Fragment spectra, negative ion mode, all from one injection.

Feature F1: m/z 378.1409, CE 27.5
1. (118.051) 100 = C4H8NO3-
2. (101.024) 17 = C4H5O3-
3. (190.072) 12 = C7H12NO5- (loss of C8H12O5)
4. (72.009) 11 = C2H2NO2-
5. (74.025) 10 = C2H4NO2-
6. (378.141) 5 = C15H24NO10- precursor
7. (73.029) 2
ID: Best formula C15H25NO10 as [M-H]-; not identified further.

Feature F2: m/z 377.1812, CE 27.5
1. (377.182) 100 = C17H29O9- precursor
2. (215.129) 15 = C11H19O4- (loss of C6H10O5)
3. (59.014) 12 = C2H3O2-
4. (101.024) 11 = C4H5O3-
5. (71.014) 9 = C3H3O2-
6. (89.024) 5 = C3H5O3-
7. (113.024) 4 = C5H5O3-
8. (85.029) 3 = C4H5O2-
9. (73.029) 3 = C3H5O2-
10. (169.124) 2 = C10H17O2-
ID: Ion formula C17H29O9-; adduct and structure open.

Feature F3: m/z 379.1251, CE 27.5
1. (71.014) 100 = C3H3O2-
2. (263.114) 69 = C11H19O7- (loss of C4H4O4)
3. (101.024) 25 = C4H5O3-
4. (59.014) 24 = C2H3O2-
5. (113.024) 16 = C5H5O3-
6. (379.123) 16 = C15H23O11- precursor
7. (161.045) 13 = C6H9O5-
8. (361.114) 13 = C15H21O10- (loss of H2O)
9. (89.024) 8 = C3H5O3-
10. (85.029) 7 = C4H5O2-
ID: C15H23O11-; most likely C15H24O11 as [M-H]-. No structure assigned.

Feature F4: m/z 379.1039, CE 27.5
1. (145.030) 100 = C9H5O2-
2. (379.104) 11 = C18H19O9- precursor
3. (117.034) 9 = C8H5O-
4. (163.040) 7 = C9H7O3-
5. (119.050) 6 = C8H7O-
6. (85.030) 5 = C4H5O2-
7. (71.014) 3 = C3H3O2-
8. (187.040) 3 = C11H7O3- (loss of C7H12O6)
ID: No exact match. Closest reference: 1-O-Cinnamoyl-6-O-p-coumaroyl-b-D-glucopyranose, O=C(C=Cc1ccc(O)cc1)OCC1OC(OC(=O)C=Cc2ccccc2)C(O)C(O)C1O ([M-H]- 455.1348), shifted by -76.0313 (-C6H4). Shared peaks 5, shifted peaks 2. So [M-H]- of C18H20O9. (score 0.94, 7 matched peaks).

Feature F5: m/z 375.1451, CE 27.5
1. (375.145) 100 = C20H23O7- precursor
2. (178.027) 42 = C9H6O4-•
3. (193.051) 39 = C10H9O4- (loss of C10H14O3)
4. (177.056) 31 = C10H9O3- (loss of C10H14O4)
5. (150.032) 16 = C8H6O3-•
6. (123.046) 16 = C7H7O2-
7. (108.021) 14 = C6H4O2-•
8. (166.063) 11 = C9H10O3-•
9. (181.087) 9 = C10H13O3- (loss of C10H10O4)
10. (161.024) 9 = C9H5O3-
ID: Ion formula C20H23O7-; adduct and structure open.

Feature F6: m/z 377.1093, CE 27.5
1. (197.046) 100 = C9H9O5- (loss of C6H12O6)
2. (72.993) 46 = C2HO3-
3. (179.035) 44 = C9H7O4- (loss of C6H14O7)
4. (135.045) 26 = C8H7O2-
5. (123.045) 22 = C7H7O2-
6. (341.109) 13
7. (89.024) 6 = C3H5O3-
8. (96.969) 5
9. (59.014) 2
10. (119.035) 2
ID: Best ion formula, uncertain: C15H21O11-.

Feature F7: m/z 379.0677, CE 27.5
1. (69.035) 100 = C4H5O-
2. (185.009) 46 = C7H5O6- (loss of C10H10O4)
3. (99.009) 26 = C4H3O3-
4. (379.068) 22 = C17H15O10- precursor
5. (97.029) 17 = C5H5O2-
6. (163.040) 10 = C9H7O3-
7. (119.050) 9 = C8H7O-
8. (141.019) 7 = C6H5O4-
9. (193.051) 5 = C10H9O4- (loss of C7H6O6)
10. (134.037) 4
ID: C17H15O10-; most likely C17H16O10 as [M-H]-. No structure assigned.

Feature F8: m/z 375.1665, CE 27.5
1. (195.103) 100 = C11H15O3- (loss of C6H12O6)
2. (151.113) 88 = C10H15O-
3. (59.014) 39 = C2H3O2-
4. (169.123) 28 = C10H17O2-
5. (71.014) 23 = C3H3O2-
6. (160.040) 20
7. (89.024) 19 = C3H5O3-
8. (213.114) 14 = C11H17O4- (loss of C6H10O5)
9. (101.024) 13 = C4H5O3-
10. (219.054) 12
ID: C17H27O9-; most likely C17H28O9 as [M-H]-. No structure assigned.

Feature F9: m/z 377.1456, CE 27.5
1. (59.014) 100 = C2H3O2-
2. (279.109) 87 = C11H19O8- (loss of C5H6O2)
3. (89.024) 74 = C3H5O3-
4. (71.014) 44 = C3H3O2-
5. (101.024) 31 = C4H5O3-
6. (377.145) 27 = C16H25O10- precursor
7. (119.035) 23 = C4H7O4-
8. (113.024) 21 = C5H5O3-
9. (99.045) 8 = C5H7O2-
10. (115.040) 7 = C5H7O3-
ID: C16H25O10-; most likely C16H26O10 as [M-H]-. No structure assigned.

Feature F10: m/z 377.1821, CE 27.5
1. (377.182) 100 = C17H29O9- precursor
2. (59.014) 12 = C2H3O2-
3. (101.024) 11 = C4H5O3-
4. (215.129) 8 = C11H19O4- (loss of C6H10O5)
5. (71.014) 7 = C3H3O2-
6. (89.024) 7 = C3H5O3-
7. (197.118) 5 = C11H17O3- (loss of C6H12O6)
8. (113.025) 5 = C5H5O3-
9. (329.139) 4
10. (85.030) 3 = C4H5O2-
ID: Ion formula C17H29O9-; adduct and structure open.

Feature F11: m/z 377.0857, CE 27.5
1. (96.970) 100 = H2O4P-
2. (78.959) 30 = O3P-
3. (133.051) 6 = C5H9O4-
4. (377.082) 5 = C11H22O12P- precursor
ID: C11H22O12P-; most likely C11H23O12P as [M-H]-. No structure assigned.
Candidates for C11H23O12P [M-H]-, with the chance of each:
  alpha-Rhap-(1->4)-ribitol-5-phosphate, CC1OC(OC(COP(=O)(O)O)C(O)C(O)CO)C(O)C(O)C1O, p=40%
  none of these, p=60%

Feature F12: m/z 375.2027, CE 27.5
1. (59.014) 100 = C2H3O2-
2. (315.181) 4
3. (101.024) 3
ID: Ion formula C18H31O8-; adduct and structure open.

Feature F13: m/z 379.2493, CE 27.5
1. (59.014) 100 = C2H3O2-
2. (96.960) 32
3. (299.260) 8
4. (102.056) 5
5. (319.227) 4 = C20H31O3- (loss of C2H4O2)
ID: Ion formula C22H35O5-; adduct and structure open.

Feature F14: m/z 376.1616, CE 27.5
1. (116.072) 100 = C5H10NO2-
2. (188.093) 10 = C8H14NO4- (loss of C8H12O5)
3. (101.024) 10 = C4H5O3-
4. (73.029) 2
5. (158.082) 2
ID: Formula only (level 4): ion C16H26NO9-; adduct uncertain.

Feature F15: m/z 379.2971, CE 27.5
1. (379.297) 100 = C22H39N2O3- precursor
2. (199.134) 25 = C11H19O3- (loss of C11H20N2)
3. (333.292) 22 = C21H37N2O- (loss of CH2O2)
4. (179.108) 11 = C11H15O2-
5. (59.014) 11 = C2H3O2-
6. (361.286) 11 = C22H37N2O2- (loss of H2O)
7. (198.150) 8 = C11H20NO2- (loss of C11H19NO)
8. (58.030) 6 = C2H4NO-
9. (209.080) 3
10. (165.128) 3 = C11H17O-
ID: Ion formula C22H39N2O3-; adduct and structure open.

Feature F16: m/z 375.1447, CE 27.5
1. (327.124) 100 = C19H19O5- (loss of CH4O2)
2. (165.056) 100 = C9H9O3-
3. (149.025) 81 = C8H5O3-
4. (150.032) 72 = C8H6O3-•
5. (122.037) 57 = C7H6O2-•
6. (375.149) 54 = C20H23O7- precursor
7. (164.048) 53 = C9H8O3-•
8. (195.067) 52 = C10H11O4- (loss of C10H12O3)
9. (179.071) 52 = C10H11O3- (loss of C10H12O4)
10. (312.102) 51 = C18H16O5-•
ID: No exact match. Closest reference: methyl 4-[1,3-dihydroxy-1-(4-hydroxy-3-methoxyphenyl)propan-2-yl]oxy-3-methoxybenzoate, COC(=O)c1ccc(OC(CO)C(O)c2ccc(O)c(OC)c2)c(OC)c1 ([M-H]- 377.1242), shifted by -1.9793 (+CH2 -O). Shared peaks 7, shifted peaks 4. Ion C20H23O7-, neutral C20H24O7. The link is tentative.

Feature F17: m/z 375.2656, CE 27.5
1. (375.265) 100 = C22H35N2O3- precursor
2. (96.009) 54 = C4H2NO2-
3. (304.266) 11 = C20H34NO- (loss of C2HNO2)
4. (113.036) 10 = C4H5N2O2-
5. (278.249) 7 = C18H32NO- (loss of C4H3NO2)
6. (71.025) 6 = C2H3N2O-
7. (58.030) 5 = C2H4NO-
8. (333.257) 1
9. (59.014) 1
ID: C22H35N2O3-; most likely C22H36N2O3 as [M-H]-. No structure assigned. Class: Carboxylic acids and derivatives.
Candidates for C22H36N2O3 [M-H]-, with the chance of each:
  CCCCCC=CCC=CCCCCCCCC(=O)NC1CC(=O)NC1=O (in silico), p=15%
  none of these, p=85%

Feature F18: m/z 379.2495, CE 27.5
1. (379.250) 100 = C22H35O5- precursor
2. (199.134) 51 = C11H19O3- (loss of C11H16O2)
3. (179.108) 40 = C11H15O2-
4. (135.118) 22 = C10H15-
5. (81.071) 10 = C6H9-
6. (361.134) 5
7. (293.176) 4 = C17H25O4- (loss of C5H10O)
8. (55.019) 4 = C3H3O-
9. (277.181) 4 = C17H25O3- (loss of C5H10O2)
10. (197.118) 2
ID: Ion formula C22H35O5-; adduct and structure open.

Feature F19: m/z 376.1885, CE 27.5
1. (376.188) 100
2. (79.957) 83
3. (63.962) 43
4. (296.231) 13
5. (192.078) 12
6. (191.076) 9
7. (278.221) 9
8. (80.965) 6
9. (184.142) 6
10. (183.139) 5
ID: Unassigned.

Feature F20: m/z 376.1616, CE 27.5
1. (116.072) 100 = C5H10NO2-
2. (101.024) 11 = C4H5O3-
3. (188.093) 11 = C8H14NO4- (loss of C8H12O5)
4. (59.014) 8 = C2H3O2-
ID: Precursor ion composition C16H26NO9-; no structure assigned.

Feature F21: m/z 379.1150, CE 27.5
1. (285.088) 100 = C15H13N2O4- (loss of C2H6O4)
2. (217.108) 33
3. (379.114) 31 = C17H19N2O8- precursor
4. (270.065) 28 = C14H10N2O4-•
5. (317.115) 27 = C16H17N2O5- (loss of CH2O3)
6. (155.108) 25 = C9H15O2-
7. (243.078) 11 = C13H11N2O3- (loss of C4H8O5)
8. (59.014) 10 = C2H3O2-
9. (287.067) 10 = C14H11N2O5- (loss of C3H8O3)
10. (171.103) 9 = C9H15O3-
ID: C17H19N2O8-; most likely C17H20N2O8 as [M-H]-. No structure assigned.

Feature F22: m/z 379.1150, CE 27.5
1. (285.088) 100 = C15H13N2O4- (loss of C2H6O4)
2. (217.108) 33
3. (379.114) 31 = C17H19N2O8- precursor
4. (270.065) 28 = C14H10N2O4-•
5. (317.115) 27 = C16H17N2O5- (loss of CH2O3)
6. (155.108) 25 = C9H15O2-
7. (243.078) 11 = C13H11N2O3- (loss of C4H8O5)
8. (59.014) 10 = C2H3O2-
9. (287.067) 10 = C14H11N2O5- (loss of C3H8O3)
10. (171.103) 9 = C9H15O3-
ID: C17H19N2O8-; most likely C17H20N2O8 as [M-H]-. No structure assigned.

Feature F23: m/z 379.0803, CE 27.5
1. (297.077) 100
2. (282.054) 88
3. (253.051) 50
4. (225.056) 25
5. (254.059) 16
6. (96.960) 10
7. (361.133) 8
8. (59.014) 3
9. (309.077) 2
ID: Not annotated.

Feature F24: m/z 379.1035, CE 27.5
1. (261.077) 100 = C14H13O5- (loss of C4H6O4)
2. (163.040) 88 = C9H7O3-
3. (119.050) 58 = C8H7O-
4. (379.104) 32 = C18H19O9- precursor
5. (173.097) 13 = C12H13O-
6. (217.087) 13 = C13H13O3- (loss of C5H6O6)
7. (59.014) 5 = C2H3O2-
8. (121.030) 5 = C7H5O2-
9. (135.030) 2
ID: Ion formula C18H19O9-; adduct and structure open.

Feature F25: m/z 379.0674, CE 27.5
1. (217.035) 100 = C8H9O7- (loss of C9H6O3)
2. (127.040) 81 = C6H7O3-
3. (155.035) 80 = C7H7O4-
4. (199.025) 51 = C8H7O6- (loss of C9H8O4)
5. (111.045) 30 = C6H7O2-
6. (135.045) 19 = C8H7O2-
7. (179.035) 14 = C9H7O4-
8. (83.050) 9 = C5H7O-
9. (137.025) 6 = C7H5O3-
10. (72.993) 5 = C2HO3-
ID: C17H15O10-; most likely C17H16O10 as [M-H]-. No structure assigned.

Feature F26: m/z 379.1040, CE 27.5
1. (145.030) 100 = C9H5O2-
2. (379.105) 11 = C18H19O9- precursor
3. (163.040) 10 = C9H7O3-
4. (117.034) 10 = C8H5O-
5. (119.050) 8 = C8H7O-
6. (85.029) 4 = C4H5O2-
7. (187.040) 4 = C11H7O3- (loss of C7H12O6)
8. (71.014) 4 = C3H3O2-
9. (217.035) 2
10. (59.014) 2 = C2H3O2-
ID: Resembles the [M-H]- spectrum of 1-O-Cinnamoyl-6-O-p-coumaroyl-b-D-glucopyranose (O=C(C=Cc1ccc(O)cc1)OCC1OC(OC(=O)C=Cc2ccccc2)C(O)C(O)C1O, m/z 455.1348); the precursor differs by -C6H4. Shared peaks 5, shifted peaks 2. Formula C18H20O9, [M-H]-. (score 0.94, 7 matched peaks).

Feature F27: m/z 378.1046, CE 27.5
1. (115.040) 100 = C5H7O3-
2. (101.024) 54 = C4H5O3-
3. (128.035) 47 = C5H6NO3-
4. (59.014) 37 = C2H3O2-
5. (233.067) 27 = C9H13O7- (loss of C5H7NO4)
6. (69.035) 25 = C4H5O-
7. (89.024) 23 = C3H5O3-
8. (71.014) 21 = C3H3O2-
9. (125.024) 20 = C6H5O3-
10. (81.035) 19 = C5H5O-
ID: Best ion formula, uncertain: C14H20NO11-.

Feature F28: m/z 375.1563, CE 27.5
1. (357.146) 100 = C19H21N2O5- (loss of H2O)
2. (235.085) 89 = C12H13NO4-•
3. (203.059) 85 = C11H9NO3-•
4. (375.157) 52 = C19H23N2O6- precursor
5. (267.075) 38 = C12H13NO6-•
6. (345.146) 24 = C18H21N2O5- (loss of CH2O)
7. (204.067) 21 = C11H10NO3- (loss of C8H13NO3)
8. (144.045) 20 = C9H6NO-
9. (122.061) 16 = C7H8NO-
10. (325.120) 13 = C18H17N2O4- (loss of CH6O2)
ID: C19H23N2O6-; most likely C19H24N2O6 as [M-H]-. No structure assigned.

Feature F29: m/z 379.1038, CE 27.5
1. (261.077) 100 = C14H13O5- (loss of C4H6O4)
2. (119.050) 97 = C8H7O-
3. (163.040) 44 = C9H7O3-
4. (135.030) 42 = C4H7O5-
5. (379.104) 19 = C18H19O9- precursor
6. (281.067) 17 = C13H13O7- (loss of C5H6O2)
7. (121.030) 13 = C7H5O2-
8. (217.087) 9 = C13H13O3- (loss of C5H6O6)
9. (85.030) 4 = C4H5O2-
10. (187.076) 4 = C12H11O2- (loss of C6H8O7)
ID: Ion formula C18H19O9-; adduct and structure open.

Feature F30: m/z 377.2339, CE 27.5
1. (377.234) 100 = C22H33O5- precursor
2. (293.176) 14 = C17H25O4- (loss of C5H8O)
3. (179.108) 9 = C11H15O2- (loss of C11H18O3)
4. (153.128) 9 = C10H17O-
5. (275.166) 7 = C17H23O3- (loss of C5H10O2)
6. (197.119) 5 = C11H17O3- (loss of C11H16O2)
7. (135.118) 5 = C10H15-
8. (81.071) 3 = C6H9-
9. (97.066) 3 = C6H9O-
10. (249.186) 1 = C16H25O2- (loss of C6H8O3)
ID: Ion formula C22H33O5-; adduct and structure open.

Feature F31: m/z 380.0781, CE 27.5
1. (233.048) 100
2. (306.041) 87
3. (336.088) 72 = C19H14NO5- (loss of CO2)
4. (320.057) 61 = C18H10NO5- (loss of C2H4O2)
5. (262.051) 57
6. (278.046) 50
7. (248.036) 48
8. (292.062) 47 = C17H10NO4- (loss of C3H4O3)
9. (335.080) 43 = C19H13NO5-•
10. (277.038) 40
ID: Ion formula C20H14NO7-; adduct and structure open.

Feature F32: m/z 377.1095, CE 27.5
1. (115.040) 100 = C5H7O3-
2. (117.019) 80 = C4H5O4-
3. (99.009) 45 = C4H3O3-
4. (317.088) 17 = C13H17O9- (loss of C2H4O2)
5. (59.014) 16 = C2H3O2-
6. (73.029) 14 = C3H5O2-
7. (377.104) 14
8. (101.025) 8 = C4H5O3-
9. (71.014) 7 = C3H3O2-
10. (97.030) 6 = C5H5O2-
ID: Ion formula C15H21O11-; adduct and structure open.

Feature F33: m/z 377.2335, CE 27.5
1. (59.014) 100 = C2H3O2-
2. (96.960) 13
3. (295.227) 5
4. (377.235) 5 = C22H33O5- precursor
ID: C22H33O5-; most likely C22H34O5 as [M-H]-. No structure assigned.
Candidates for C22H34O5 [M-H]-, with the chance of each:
  vitexilactone, CC(=O)OC1CC(C)C(O)(CCC2=CC(=O)OC2)C2(C)CCCC(C)(C)C12, p=16%
  none of these, p=84%

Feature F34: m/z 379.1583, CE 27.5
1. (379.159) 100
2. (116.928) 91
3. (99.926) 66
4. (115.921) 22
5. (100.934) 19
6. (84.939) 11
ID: No confident match or formula.

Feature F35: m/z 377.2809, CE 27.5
1. (377.281) 100 = C22H37N2O3- precursor
2. (96.009) 40 = C4H2NO2-
3. (280.264) 16 = C18H34NO- (loss of C4H3NO2)
4. (114.056) 11 = C5H8NO2-
5. (306.280) 10 = C20H36NO- (loss of C2HNO2)
6. (113.036) 5 = C4H5N2O2-
7. (115.060) 3
8. (146.109) 2
9. (63.015) 2
10. (100.034) 2
ID: Ion formula C22H37N2O3-; adduct and structure open.

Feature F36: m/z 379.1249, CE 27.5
1. (71.014) 100 = C3H3O2-
2. (263.114) 53 = C11H19O7- (loss of C4H4O4)
3. (101.024) 24 = C4H5O3-
4. (379.124) 22 = C15H23O11- precursor
5. (59.014) 20 = C2H3O2-
6. (72.993) 14 = C2HO3-
7. (113.024) 14 = C5H5O3-
8. (89.024) 13 = C3H5O3-
9. (361.114) 11 = C15H21O10- (loss of H2O)
10. (85.029) 10 = C4H5O2-
ID: C15H23O11-; most likely C15H24O11 as [M-H]-. No structure assigned.

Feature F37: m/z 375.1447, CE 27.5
1. (327.124) 100 = C19H19O5- (loss of CH4O2)
2. (165.055) 71 = C9H9O3-
3. (149.024) 69 = C8H5O3-
4. (195.066) 51 = C10H11O4- (loss of C10H12O3)
5. (150.032) 50 = C8H6O3-•
6. (312.101) 46 = C18H16O5-•
7. (164.048) 43 = C9H8O3-•
8. (375.145) 43 = C20H23O7- precursor
9. (122.037) 38 = C7H6O2-•
10. (179.072) 36 = C10H11O3- (loss of C10H12O4)
ID: Ion formula C20H23O7-; adduct and structure open.

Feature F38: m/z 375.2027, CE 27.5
1. (59.014) 100 = C2H3O2-
2. (315.181) 4 = C16H27O6- (loss of C2H4O2)
3. (71.014) 3
4. (301.200) 2
ID: Ion formula C18H31O8-; adduct and structure open.

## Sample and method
Study organism: Coptis chinensis
Mass spectrometer: Q Exactive
Title: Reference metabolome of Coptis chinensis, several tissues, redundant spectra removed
